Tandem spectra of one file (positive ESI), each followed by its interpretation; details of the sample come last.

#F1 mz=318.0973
strong (>30%): 119.0492 [C8H7O+] 123.0441 [C7H7O2+] 147.0441 [C9H7O2+] 165.0548 [C9H9O3+] 272.0917 [C15H14NO4+ (CH2O2 lost)]
medium (5-30%): 91.0543 [C7H7+] 95.0492 [C6H7O+] 152.0343 [C7H6NO3+] 318.0978 [C16H16NO6+ (precursor)]
weak (<5%): 121.0650
Assignment: Ion C16H16NO6+, likely [M+H]+ of C16H15NO6; structure open. Observed at 9.2 min.
Chance of each structure for C16H15NO6 [M+H]+: O=C(O)c1ccc(O)c(NC(Cc2ccc(O)cc2)C(=O)O)c1: 0.30; other: 0.70

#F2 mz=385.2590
strong (>30%): 79.0545 [C6H7+] 81.0338 [C5H5O+] 81.0701 [C6H9+] 83.0857 [C6H11+] 85.0286 [C4H5O2+] 95.0493 [C6H7O+] 193.1225 [C12H17O2+] 211.1331 [C12H19O3+] 293.2109 [C18H29O3+ (C3H8O3 lost)] 385.2599 [C21H37O6+ (precursor)]
Assignment: Composition C21H37O6+; not identified further. Observed at 9.8 min.

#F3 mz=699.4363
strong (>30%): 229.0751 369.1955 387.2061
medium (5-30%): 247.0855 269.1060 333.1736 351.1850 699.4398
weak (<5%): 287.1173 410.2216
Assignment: Unknown. Observed at 9.9 min.

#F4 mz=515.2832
strong (>30%): 353.2305 [C18H34NaO5+] 515.2836 [C24H44NaO10+ (precursor)]
medium (5-30%): 127.0393 [C6H7O3+] 257.0810 [C15H13O4+] 258.0845
weak (<5%): 102.0915 188.0744 227.0708 228.0740 267.1208
Assignment: Ion C24H44NaO10+, likely [M+Na]+ of C24H44O10; structure open. Observed at 9.4 min.

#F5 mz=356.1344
strong (>30%): 120.0809 [C8H10N+] 130.0653 [C9H8N+] 132.0809 [C9H10N+] 292.1177 [C15H18NO5+ (CH2O2 + H2O lost)] 320.1129 [C16H18NO6+ (2 H2O lost)] 338.1231 [C16H20NO7+ (H2O lost)]
medium (5-30%): 111.0442 [C6H7O2+] 144.0809 [C10H10N+] 198.0914 [C13H12NO+] 310.1282 [C15H20NO6+ (CH2O2 lost)]
Assignment: Ion C16H22NO8+, likely [M+H]+ of C16H21NO8; structure open. Observed at 9.2 min.
Chance of each structure for C16H21NO8 [M+H]+: COC1C(C(=O)NC(Cc2ccccc2)C(=O)O)OC(O)C(O)C1O (in silico): 0.10; COC1C(O)OC(C(=O)NC(Cc2ccccc2)C(=O)O)C(O)C1O (in silico): 0.03; other: 0.87

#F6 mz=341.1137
strong (>30%): 146.0602 [C9H8NO+] 188.0709 [C11H10NO2+]
medium (5-30%): 118.0652 [C8H8N+] 132.0809 [C9H10N+] 144.0810 [C10H10N+] 164.0346 [C8H6NO3+] 170.0603 [C11H8NO+]
weak (<5%): 142.0653 143.0730
Assignment: Ion C18H17N2O5+, likely [M+H]+ of C18H16N2O5; structure open. Likely class: Carboxylic acids and derivatives. Observed at 10.0 min.
Chance of each structure for C18H16N2O5 [M+H]+: O=C(O)c1ccc(O)c(NC(Cc2c[nH]c3ccccc23)C(=O)O)c1: 0.21; other: 0.79

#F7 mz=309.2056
strong (>30%): 81.0701 [C6H9+] 107.0857 [C8H11+] 125.0962 [C8H13O+] 147.0442 273.1846 [C18H25O2+ (2 H2O lost)] 291.1952 [C18H27O3+ (H2O lost)]
medium (5-30%): 79.0545 [C6H7+] 91.0544 [C7H7+] 93.0700 [C7H9+] 309.2056 [C18H29O4+ (precursor)]
Assignment: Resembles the [M+H-2H2O]+ spectrum of FA 18:2;O3 (m/z 293.2111); the precursor differs by +O. That gives C18H29O4+. The link is tentative. Observed at 9.3 min.

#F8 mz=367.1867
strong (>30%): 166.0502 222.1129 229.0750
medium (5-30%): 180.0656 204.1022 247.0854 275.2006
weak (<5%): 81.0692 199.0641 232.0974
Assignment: No annotation. Observed at 10.3 min.

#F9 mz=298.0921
strong (>30%): 145.0497 [C6H9O4+] 174.0552 [C10H8NO2+] 202.0500 [C11H8NO3+ (C2H8O4 lost)] 220.0608 [C11H10NO4+ (C2H6O3 lost)] 248.0555 [C12H10NO5+ (CH6O2 lost)] 252.0866 [C12H14NO5+ (CH2O2 lost)]
medium (5-30%): 192.0656 [C10H10NO3+] 234.0761 [C12H12NO4+ (CH2O2 + H2O lost)] 262.0709 [C13H12NO5+ (2 H2O lost)] 298.0888
Assignment: Ion C13H16NO7+, likely [M+H]+ of C13H15NO7; structure open. Observed at 9.1 min.

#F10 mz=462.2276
strong (>30%): 76.0219 [C2H6NS+] 162.0222 [C5H8NO3S+] 179.0488 308.0909 [C10H18N3O6S+]
medium (5-30%): 81.0701 [C6H9+] 95.0857 [C7H11+] 116.0167 [C4H6NOS+] 130.0500 [C5H8NO3+] 144.0117 [C5H6NO2S+] 233.0595
Assignment: [M+H]+ of C20H35N3O7S; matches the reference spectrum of CCCCCCCCCC(=O)NC(CCC(=O)NC(CS)C(=O)NCC(=O)O)C(=O)O. Observed at 9.1 min.

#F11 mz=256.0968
strong (>30%): 256.0969 [C15H14NO3+ (precursor)]
medium (5-30%): 119.0731 [C8H9N+•] 124.0394 [C6H6NO2+] 134.0602 [C8H8NO+] 152.0344 [C7H6NO3+] 160.0396 [C9H6NO2+ (C6H8O lost)] 164.0344 [C8H6NO3+ (C7H8 lost)] 178.0501 [C9H8NO3+ (C6H6 lost)] 212.1073 [C14H14NO+ (CO2 lost)] 238.0867 [C15H12NO2+ (H2O lost)]
Assignment: Composition C15H14NO3+; not identified further. Observed at 10.1 min.

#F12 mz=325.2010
strong (>30%): 81.0701 [C6H9+] 95.0856 [C7H11+] 97.0649 [C6H9O+] 123.0805 [C8H11O+] 151.0756 [C9H11O2+] 261.1847 [C17H25O2+ (CH2O2 + H2O lost)] 289.1797 [C18H25O3+ (2 H2O lost)] 325.2005 [C18H29O5+ (precursor)]
medium (5-30%): 109.1013 [C8H13+] 163.0390 [C9H7O3+]
Assignment: Composition C18H29O5+; not identified further. Observed at 10.2 min.

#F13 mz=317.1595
strong (>30%): 81.0701 [C6H9+] 141.0183 [C6H5O4+] 147.1170 [C11H15+] 281.1382 [C15H21O5+ (2 H2O lost)]
medium (5-30%): 93.0700 [C7H9+] 95.0856 [C7H11+] 105.0700 [C8H9+] 121.1012 [C9H13+] 253.1437 [C14H21O4+ (CH2O2 + H2O lost)] 267.1227 [C14H19O5+ (CH6O2 lost)]
Assignment: Ion C15H25O7+, likely [M+H]+ of C15H24O7; structure open. Observed at 9.3 min.

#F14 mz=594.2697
strong (>30%): 76.0218 [C2H6NS+] 162.0221 [C5H8NO3S+] 179.0487 308.0908
medium (5-30%): 109.1013 [C8H13+] 116.0166 [C4H6NOS+] 130.0500 [C5H8NO3+] 144.0116 [C5H6NO2S+] 173.1174 [C9H17O3+] 233.0593
Assignment: Ion C25H44N3O11S+, likely [M+H]+ of C25H43N3O11S; structure open. Likely class: Carboxylic acids and derivatives. Observed at 9.3 min.

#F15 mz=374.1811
strong (>30%): 111.0442 [C6H7O2+] 163.1120 [C11H15O+] 181.1225 [C11H17O2+] 191.1069 [C12H15O2+] 227.1282 [C12H19O4+]
medium (5-30%): 84.0446 [C4H6NO+] 102.0551 [C4H8NO2+] 130.0500 [C5H8NO3+] 148.0606 [C5H10NO4+] 153.1276 [C10H17O+]
Assignment: Composition C17H28NO8+; not identified further. Observed at 9.7 min.

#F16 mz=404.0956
strong (>30%): 360.1061 [C16H19NNaO7+ (CO2 lost)] 404.0961 [C17H19NNaO9+ (precursor)]
medium (5-30%): 86.0966 [C5H12N+] 227.0528 [C8H12NaO6+] 242.0812 [C14H12NO3+] 271.0425 [C9H12NaO8+] 318.0950 [C14H17NNaO6+ (C3H2O3 lost)]
weak (<5%): 188.0712 [C11H10NO2+] 359.1685 360.1716
Assignment: Ion C17H19NNaO9+, likely [M+Na]+ of C17H19NO9; structure open. Observed at 9.4 min.

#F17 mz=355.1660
strong (>30%): 131.0493 [C9H7O+] 163.0392 [C9H7O3+] 355.1666 [C20H23N2O4+ (precursor)]
medium (5-30%): 72.0811 [C4H10N+] 103.0544 [C8H7+] 135.0441 [C8H7O2+] 145.0285 [C9H5O2+] 190.0863 [C11H12NO2+] 202.1228 [C13H16NO+] 337.1549 [C20H21N2O3+ (H2O lost)]
Assignment: Ion C20H23N2O4+, likely [M+H]+ of C20H22N2O4; structure open. Observed at 9.0 min.

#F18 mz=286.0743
strong (>30%): 133.0320 [C5H9O2S+]
medium (5-30%): 87.0265 [C4H7S+] 166.0502 [C8H8NO3+] 174.0553 [C10H8NO2+] 192.0658 [C10H10NO3+ (C2H6O2S lost)] 240.0692 [C11H14NO3S+ (CH2O2 lost)] 268.0638 [C12H14NO4S+ (H2O lost)] 286.0741 [C12H16NO5S+ (precursor)]
weak (<5%): 85.0287 [C4H5O2+] 146.0603
Assignment: Ion C12H16NO5S+, likely [M+H]+ of C12H15NO5S; structure open. Observed at 9.5 min.
Chance of each structure for C12H15NO5S [M+H]+: CSCCC(Nc1cc(C(=O)O)ccc1O)C(=O)O (in silico): 0.17; CSCCC(Nc1c(O)cccc1C(=O)O)C(=O)O (in silico): 0.03; other: 0.80

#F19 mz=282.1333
strong (>30%): 166.0502 [C8H8NO3+] 222.1129 [C12H16NO3+ (C2H4O2 lost)]
medium (5-30%): 180.0657 [C9H10NO3+] 282.1355 [C14H20NO5+ (precursor)]
weak (<5%): 153.0424
Assignment: Ion C14H20NO5+, likely [M+H]+ of C14H19NO5; structure open. Observed at 10.0 min.
Chance of each structure for C14H19NO5 [M+H]+: COC(=O)C(CC(C)C)Nc1cc(C(=O)O)ccc1O (in silico): 0.14; other: 0.86

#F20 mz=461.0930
strong (>30%): 81.0337 [C5H5O+] 85.0286 [C4H5O2+] 109.0286 [C6H5O2+] 127.0391 [C6H7O3+]
medium (5-30%): 87.0078 [C3H3O3+] 97.0285 [C5H5O2+] 99.0442 [C5H7O2+] 171.0290 [C7H7O5+] 189.0397 [C7H9O6+] 213.0398 [C9H9O6+]
Assignment: Tentative composition C18H21O14+. Observed at 9.4 min.

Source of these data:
Sample origin: Solanum lycopersicum
Instrument: Q Exactive
Run details: method: Scherzo column, positive ESI, Q Exactive; material: Skin; extract: methanol-water (1:1)
Data set: Tomato Endophyte Positive Mode
MassIVE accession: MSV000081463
